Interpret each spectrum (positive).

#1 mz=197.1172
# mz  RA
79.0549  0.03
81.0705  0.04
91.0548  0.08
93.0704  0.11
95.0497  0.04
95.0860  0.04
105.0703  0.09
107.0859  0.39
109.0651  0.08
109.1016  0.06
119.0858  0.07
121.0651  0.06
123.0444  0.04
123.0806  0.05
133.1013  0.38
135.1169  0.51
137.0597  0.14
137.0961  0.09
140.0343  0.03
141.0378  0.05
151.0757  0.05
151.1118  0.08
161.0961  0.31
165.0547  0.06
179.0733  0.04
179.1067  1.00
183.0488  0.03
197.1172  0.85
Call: Putatively Loliolide (C11H16O3, [M+H]+): CC1(C)CC(O)CC2(C)OC(=O)C=C12. Eluted at 4.5 min.
Fragment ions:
  197.1172 precursor
  179.1067 C11H15O2+ (H2O lost)
  161.0961 C11H13O+ (2 H2O lost)
  151.1118 C10H15O+ (CH2O2 lost)
  151.0757 C9H11O2+ (C2H6O lost)
  137.0961 C9H13O+ (C2H4O2 lost)
  137.0597 C8H9O2+ (C3H8O lost)
  135.1169 C10H15+ (CH2O3 lost)
  133.1013 C10H13+ (CH2O2 + H2O lost)
  123.0806 C8H11O+ (C3H6O2 lost)
  123.0444 C7H7O2+ (C4H10O lost)
  121.0651 C8H9O+ (C3H8O2 lost)
  119.0858 C9H11+ (C2H6O3 lost)
  109.1016 C8H13+ (C3H4O3 lost)
  109.0651 C7H9O+ (C4H8O2 lost)
  107.0859 C8H11+ (C3H6O3 lost)
  105.0703 C8H9+ (C3H8O3 lost)
  95.0860 C7H11+
  95.0497 C6H7O+
  93.0704 C7H9+
  91.0548 C7H7+
  81.0705 C6H9+
  79.0549 C6H7+

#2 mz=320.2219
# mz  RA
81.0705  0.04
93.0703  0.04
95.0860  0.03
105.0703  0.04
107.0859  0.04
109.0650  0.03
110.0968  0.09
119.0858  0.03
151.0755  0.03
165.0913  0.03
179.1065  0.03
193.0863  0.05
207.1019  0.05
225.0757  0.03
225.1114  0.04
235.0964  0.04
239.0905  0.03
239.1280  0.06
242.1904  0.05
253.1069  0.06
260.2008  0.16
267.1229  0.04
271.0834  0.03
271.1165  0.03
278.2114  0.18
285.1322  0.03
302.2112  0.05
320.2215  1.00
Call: C19H30NO3+; most likely C19H29NO3 as [M+H]+. No structure assigned. Eluted at 4.6 min.
Fragment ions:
  320.2215 precursor
  302.2112 C19H28NO2+ (H2O lost)
  278.2114 C17H28NO2+ (C2H2O lost)
  260.2008 C17H26NO+ (C2H4O2 lost)
  242.1904 C17H24N+ (C2H6O3 lost)
  207.1019 C12H15O3+
  193.0863 C11H13O3+
  179.1065 C11H15O2+
  165.0913 C10H13O2+
  151.0755 C9H11O2+
  119.0858 C9H11+
  110.0968 C7H12N+
  109.0650 C7H9O+
  107.0859 C8H11+
  105.0703 C8H9+
  95.0860 C7H11+
  93.0703 C7H9+
  81.0705 C6H9+

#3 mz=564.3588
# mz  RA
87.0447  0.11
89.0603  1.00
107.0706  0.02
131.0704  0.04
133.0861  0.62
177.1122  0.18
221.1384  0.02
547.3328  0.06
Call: [M+NH4]+ of dodecaethylene glycol (C24H50O13); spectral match. OCCOCCOCCOCCOCCOCCOCCOCCOCCOCCOCCOCCO. Eluted at 4.4 min.
Fragment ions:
  547.3328 C24H51O13+ (NH3 lost)
  221.1384 C10H21O5+ from *CCOCCOCCOCCOCCO
  177.1122 C8H17O4+ from *CCOCCOCCOCCO
  133.0861 C6H13O3+ from *CCOCCOCCO
  131.0704 C6H11O3+
  89.0603 C4H9O2+ from *CCOCCO
  87.0447 C4H7O2+

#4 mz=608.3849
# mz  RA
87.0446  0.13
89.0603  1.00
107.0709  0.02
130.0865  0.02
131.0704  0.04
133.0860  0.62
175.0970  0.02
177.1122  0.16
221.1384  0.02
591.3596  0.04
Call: C26H54O14, [M+NH4]+: HO-PEG13-OH or an isomer (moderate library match). OCCOCCOCCOCCOCCOCCOCCOCCOCCOCCOCCOCCOCCO. Eluted at 4.6 min.
Fragment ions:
  221.1384 C10H21O5+
  177.1122 C8H17O4+
  133.0860 C6H13O3+
  89.0603 C4H9O2+
  87.0446 C4H7O2+

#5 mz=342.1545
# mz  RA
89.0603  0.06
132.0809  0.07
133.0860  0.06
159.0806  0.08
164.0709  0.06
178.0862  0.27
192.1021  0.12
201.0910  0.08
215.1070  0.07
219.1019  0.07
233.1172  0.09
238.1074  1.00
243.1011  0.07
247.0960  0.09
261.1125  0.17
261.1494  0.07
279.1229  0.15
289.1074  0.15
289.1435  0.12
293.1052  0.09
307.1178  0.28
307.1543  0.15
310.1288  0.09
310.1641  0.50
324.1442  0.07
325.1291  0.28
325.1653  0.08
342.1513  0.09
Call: Composition C16H24NO7+; not identified further. Eluted at 4.5 min.
Fragment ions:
  325.1291 C16H21O7+ (NH3 lost)
  324.1442 C16H22NO6+ (H2O lost)
  310.1288 C15H20NO6+ (CH4O lost)
  307.1178 C16H19O6+ (H2O + NH3 lost)
  289.1074 C16H17O5+ (2 H2O + NH3 lost)
  279.1229 C15H19O5+ (CH5NO2 lost)
  261.1125 C15H17O4+ (CH7NO3 lost)
  238.1074 C12H16NO4+
  233.1172 C14H17O3+
  219.1019 C13H15O3+
  215.1070 C14H15O2+
  201.0910 C13H13O2+
  192.1021 C11H14NO2+
  178.0862 C10H12NO2+
  164.0709 C9H10NO2+
  159.0806 C11H11O+
  133.0860 C6H13O3+
  89.0603 C4H9O2+

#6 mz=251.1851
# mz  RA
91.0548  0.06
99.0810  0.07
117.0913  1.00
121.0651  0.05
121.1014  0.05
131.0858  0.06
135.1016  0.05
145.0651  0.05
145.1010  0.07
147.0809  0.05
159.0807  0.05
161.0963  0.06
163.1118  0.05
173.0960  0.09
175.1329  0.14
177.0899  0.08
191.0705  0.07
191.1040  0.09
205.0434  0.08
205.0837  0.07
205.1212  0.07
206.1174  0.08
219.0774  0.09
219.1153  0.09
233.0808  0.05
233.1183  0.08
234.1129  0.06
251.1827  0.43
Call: C12H27O5+; most likely C12H26O5 as [M+H]+. No structure assigned. Eluted at 4.4 min.
Fragment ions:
  175.1329 C9H19O3+ (C3H8O2 lost)
  163.1118 C11H15O+ (CH12O4 lost)
  135.1016 C6H15O3+
  131.0858 C10H11+
  121.1014 C9H13+
  121.0651 C8H9O+
  117.0913 C6H13O2+
  99.0810 C6H11O+
  91.0548 C7H7+

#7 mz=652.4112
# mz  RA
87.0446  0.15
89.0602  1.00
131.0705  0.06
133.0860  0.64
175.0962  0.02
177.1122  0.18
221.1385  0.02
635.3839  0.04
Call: Tentative: HO-PEG14-OH (C28H58O15, [M+NH4]+), OCCOCCOCCOCCOCCOCCOCCOCCOCCOCCOCCOCCOCCOCCO, or a close isomer. Eluted at 4.7 min.
Fragment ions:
  221.1385 C10H21O5+
  177.1122 C8H17O4+
  175.0962 C8H15O4+
  133.0860 C6H13O3+
  131.0705 C6H11O3+
  89.0602 C4H9O2+
  87.0446 C4H7O2+

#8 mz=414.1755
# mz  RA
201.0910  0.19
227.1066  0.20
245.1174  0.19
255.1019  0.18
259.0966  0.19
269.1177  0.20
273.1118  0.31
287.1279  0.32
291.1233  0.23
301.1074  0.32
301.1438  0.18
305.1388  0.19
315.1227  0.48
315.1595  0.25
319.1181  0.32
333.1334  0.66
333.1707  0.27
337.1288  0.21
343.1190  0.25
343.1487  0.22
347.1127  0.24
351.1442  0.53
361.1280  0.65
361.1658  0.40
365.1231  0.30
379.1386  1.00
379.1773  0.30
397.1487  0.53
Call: C19H28NO9+; most likely C19H24O9 as [M+NH4]+. No structure assigned. Eluted at 4.5 min.
Fragment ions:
  379.1386 C19H23O8+ (H2O + NH3 lost)
  365.1231 C18H21O8+ (CH7NO lost)
  361.1280 C19H21O7+ (2 H2O + NH3 lost)
  351.1442 C18H23O7+ (CH5NO2 lost)
  347.1127 C18H19O7+ (CH9NO2 lost)
  343.1190 C19H19O6+ (H9NO3 lost)
  337.1288 C17H21O7+ (C2H7NO2 lost)
  333.1334 C18H21O6+ (CH7NO3 lost)
  319.1181 C17H19O6+ (C2H9NO3 lost)
  315.1227 C18H19O5+ (CH9NO4 lost)
  305.1388 C17H21O5+
  301.1438 C18H21O4+
  301.1074 C17H17O5+
  291.1233 C16H19O5+
  287.1279 C17H19O4+
  273.1118 C16H17O4+
  269.1177 C17H17O3+
  255.1019 C16H15O3+
  245.1174 C15H17O3+
  227.1066 C15H15O2+
  201.0910 C13H13O2+

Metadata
MS platform: Q Exactive
Run type: pooled QC
Method: acidic mobile phase
Dataset: 2D-DOM I
